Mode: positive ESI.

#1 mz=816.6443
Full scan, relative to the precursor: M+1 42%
strong (>30%): 184.074 [C5H15NO4P+]
medium (5-30%): 185.078
weak (<5%): 86.097 91.955 91.949 788.256 665.347
-> Fragments are those of a phosphatidylcholine. Mass fits PC 38:1, C46H90NO8P, as [M+H]+. Eluted at 976 s. Collision energy 27.5.

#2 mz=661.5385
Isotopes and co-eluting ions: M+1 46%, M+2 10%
strong (>30%): 661.539 [C39H74NaO6+ (precursor)] 439.379 461.362 [C27H50NaO4+]
medium (5-30%): 183.175 [C12H23O+] 95.086 [C7H11+] 109.102 [C8H13+] 57.070 [C4H9+] 71.086 [C5H11+] 85.101 [C6H13+] 91.953 83.086 [C6H11+]
weak (<5%): 81.070 [C6H9+] 439.441 174.180
-> Best ion formula, uncertain: C39H74NaO6+. Eluted at 971 s. Collision energy 27.5.

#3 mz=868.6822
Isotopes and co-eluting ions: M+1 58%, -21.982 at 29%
strong (>30%): 184.074 [C5H15NO4P+] 868.687 [C50H95NO8P+ (precursor)]
medium (5-30%): 91.950 86.097 [C5H12N+]
weak (<5%): 733.839 84.057 74.017 69.894 76.004 84.964
-> phosphatidylcholine; PC 42:3; C50H94NO8P; [M+H]+. Eluted at 964 s. Collision energy 27.5.

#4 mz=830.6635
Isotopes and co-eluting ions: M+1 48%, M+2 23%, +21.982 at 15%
strong (>30%): 184.074 [C5H15NO4P+]
weak (<5%): 86.097 91.949 239.096 225.044 185.077 167.056 186.078 299.064 240.098 725.309
-> Lipid: PC 39:1 (C47H92NO8P, [M+H]+). Eluted at 968 s. Collision energy 27.5.

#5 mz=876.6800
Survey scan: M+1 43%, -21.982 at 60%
strong (>30%): 184.074 [C5H15NO4P+]
medium (5-30%): 91.953
weak (<5%): 86.097 [C5H12N+] 212.856 164.934 61.930
-> ether phosphatidylcholine; PC O-44:6; C52H94NO7P; [M+H]+. Eluted at 979 s. Collision energy 27.5.

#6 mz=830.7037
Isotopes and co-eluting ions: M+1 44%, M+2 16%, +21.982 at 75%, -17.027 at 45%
strong (>30%): 184.074 [C5H15NO4P+] 650.647 [C42H84NO3+]
medium (5-30%): 60.045 [C2H6NO+] 300.291 [C18H38NO2+] 282.280 [C18H36NO+] 264.269 [C18H34N+] 318.301 [C18H40NO3+] 368.387 [C24H50NO+] 185.078 265.254 [C18H33O+] 632.635 [C42H82NO2+]
weak (<5%): 91.951 86.097 668.654
-> ether phosphatidylcholine; PC O-40:1; C48H96NO7P; [M+H]+. Eluted at 976 s. Collision energy 27.5.

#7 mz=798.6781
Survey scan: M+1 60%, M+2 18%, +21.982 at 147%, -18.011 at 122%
strong (>30%): 264.269 [C18H34N+]
medium (5-30%): 252.269 [C17H34N+] 282.279 [C18H36NO+] 250.254 [C17H32N+]
weak (<5%): 91.951 618.617 [C41H80NO2+] 600.607 184.074 602.625 354.374 60.045 274.339 81.070
-> Lipid: HexCer 18:1;O2/23:0 (C47H91NO8, [M+H]+). Eluted at 976 s. Collision energy 27.5.

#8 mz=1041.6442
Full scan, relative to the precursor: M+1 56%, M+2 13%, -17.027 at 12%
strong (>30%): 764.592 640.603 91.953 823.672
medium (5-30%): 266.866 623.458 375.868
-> No annotation. Eluted at 962 s. Collision energy 27.5.

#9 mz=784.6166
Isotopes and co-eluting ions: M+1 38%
strong (>30%): 184.074 [C5H15NO4P+] 71.086 [C5H11+] 57.070 [C4H9+] 85.101 [C6H13+]
medium (5-30%): 57.034 [C3H5O+] 643.600 339.290 [C21H39O3+] 332.295 [C22H38NO+] 75.044 [C3H7O2+]
weak (<5%): 99.117 [C7H15+] 97.102 [C7H13+] 91.949 113.133 91.954
-> Level 4: C45H87NO7P+. Eluted at 978 s. Collision energy 27.5.

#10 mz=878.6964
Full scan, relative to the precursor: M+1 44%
strong (>30%): 184.074 [C5H15NO4P+]
medium (5-30%): 86.097 [C5H12N+]
weak (<5%): 91.953 820.672 125.000 840.909 185.079 315.056 739.529 294.907 652.857 201.236
-> Level 3: PC O-44:5 | C52H96NO7P | [M+H]+. Eluted at 976 s. Collision energy 27.5.

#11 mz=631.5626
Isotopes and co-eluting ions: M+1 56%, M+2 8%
strong (>30%): 95.086 [C7H11+] 81.070 [C6H9+] 83.086 [C6H11+] 97.102 [C7H13+] 69.070 [C5H9+] 631.568 [C41H75O4+ (precursor)] 67.055 [C5H7+] 121.102 [C9H13+] 109.102 [C8H13+] 135.117 [C10H15+] 111.117 [C8H15+] 57.070 [C4H9+]
medium (5-30%): 123.117 [C9H15+] 149.133 [C11H17+]
-> Best ion formula, uncertain: C41H75O4+. Eluted at 976 s. Collision energy 27.5.

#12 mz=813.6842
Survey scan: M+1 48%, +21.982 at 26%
strong (>30%): 184.074 [C5H15NO4P+]
weak (<5%): 86.097 125.000 185.077 104.107
-> SM 42:2;O2, C47H93N2O6P, [M+H]+; sphingomyelin by its class-specific fragments. Eluted at 964 s. Collision energy 27.5.

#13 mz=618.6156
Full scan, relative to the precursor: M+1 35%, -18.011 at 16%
strong (>30%): 264.269 [C18H34N+]
medium (5-30%): 282.280 [C18H36NO+] 252.269 [C17H34N+] 250.253 [C17H32N+]
weak (<5%): 91.953 121.102 81.070 95.086 93.070 67.054 60.045 354.375 135.117 262.252
-> Head-group and chain ions give ceramide: Cer 18:1;O2/23:0, C41H81NO3, [M+H-H2O]+. Eluted at 978 s. Collision energy 27.5.

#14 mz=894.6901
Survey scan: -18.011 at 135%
strong (>30%): 184.074 [C5H15NO4P+]
medium (5-30%): 91.953
weak (<5%): 231.233 [C14H31O2+] 331.938 235.265 638.448 141.164 [C10H21+] 153.922 114.041
-> Fragments are those of a phosphatidylcholine. Mass fits PC 44:4, C52H96NO8P, as [M+H]+. Eluted at 979 s. Collision energy 27.5.

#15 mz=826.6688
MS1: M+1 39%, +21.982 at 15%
strong (>30%): 184.074 [C5H15NO4P+]
weak (<5%): 86.097 [C5H12N+] 91.950 643.611 125.000 104.107 90.089
-> ether phosphatidylcholine; PC O-40:3; C48H92NO7P; [M+H]+. Eluted at 971 s. Collision energy 27.5.

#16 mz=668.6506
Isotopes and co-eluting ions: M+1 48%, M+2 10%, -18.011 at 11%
strong (>30%): 60.045 [C2H6NO+] 282.280 [C18H36NO+] 300.290 [C18H38NO2+] 650.646 [C42H84NO3+ (H2O lost)] 264.269 [C18H34N+]
medium (5-30%): 368.389 [C24H50NO+] 318.301 [C18H40NO3+] 265.254 [C18H33O+] 632.634 [C42H82NO2+ (2 H2O lost)] 95.086 [C7H11+] 85.102 [C6H13+] 71.086 [C5H11+] 91.954 109.102 [C8H13+]
-> C42H86NO4+; most likely C42H85NO4 as [M+H]+. No structure assigned. (p = 0.97). Eluted at 976 s. Collision energy 27.5.

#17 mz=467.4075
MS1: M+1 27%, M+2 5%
strong (>30%): 57.070 [C4H9+] 95.086 [C7H11+] 71.086 [C5H11+] 109.102 [C8H13+] 467.411 [C29H55O4+ (precursor)] 85.101 [C6H13+] 81.070 [C6H9+] 183.175 [C12H23O+]
medium (5-30%): 83.086 [C6H11+] 123.117 [C9H15+] 211.206 [C14H27O+] 67.055 [C5H7+] 69.070 [C5H9+] 97.101 [C7H13+]
-> Best ion formula, uncertain: C29H55O4+. Eluted at 978 s. Collision energy 27.5.

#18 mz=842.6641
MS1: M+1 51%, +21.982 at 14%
strong (>30%): 184.074 [C5H15NO4P+]
medium (5-30%): 91.949
weak (<5%): 91.955 296.822 133.831
-> Fragments are those of a phosphatidylcholine. Mass fits PC 40:2, C48H92NO8P, as [M+H]+. Eluted at 968 s. Collision energy 27.5.

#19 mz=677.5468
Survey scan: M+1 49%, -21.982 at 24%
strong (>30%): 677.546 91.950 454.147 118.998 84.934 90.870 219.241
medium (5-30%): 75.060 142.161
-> No annotation. Eluted at 962 s. Collision energy 27.5.

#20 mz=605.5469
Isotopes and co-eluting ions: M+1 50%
strong (>30%): 95.086 [C7H11+] 81.070 [C6H9+] 605.552 [C39H73O4+ (precursor)] 83.086 [C6H11+] 71.086 [C5H11+] 57.070 [C4H9+] 109.102 [C8H13+] 97.101 [C7H13+] 85.101 [C6H13+] 69.070 [C5H9+] 67.055 [C5H7+]
medium (5-30%): 121.102 [C9H13+] 135.117 [C10H15+] 123.117 [C9H15+]
-> C39H73O4+; most likely C39H74O5 as [M+H-H2O]+. No structure assigned. Class: Glycerolipids. (p = 0.95). Eluted at 977 s. Collision energy 27.5.

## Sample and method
Sample origin: Mus musculus
Mass spectrometer: Thermo Q Exactive Orbitrap
Study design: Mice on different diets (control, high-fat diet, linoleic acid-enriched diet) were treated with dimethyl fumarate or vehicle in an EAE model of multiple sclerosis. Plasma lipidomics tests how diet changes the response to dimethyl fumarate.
Material: blood plasma
Medium: linoleic acid-enriched diet
Treatment: vehicle
This injection: chromatography: Reversed phase; Thermo Acclaim C30 (150 x 2.1mm,3um); diet: LA
Title: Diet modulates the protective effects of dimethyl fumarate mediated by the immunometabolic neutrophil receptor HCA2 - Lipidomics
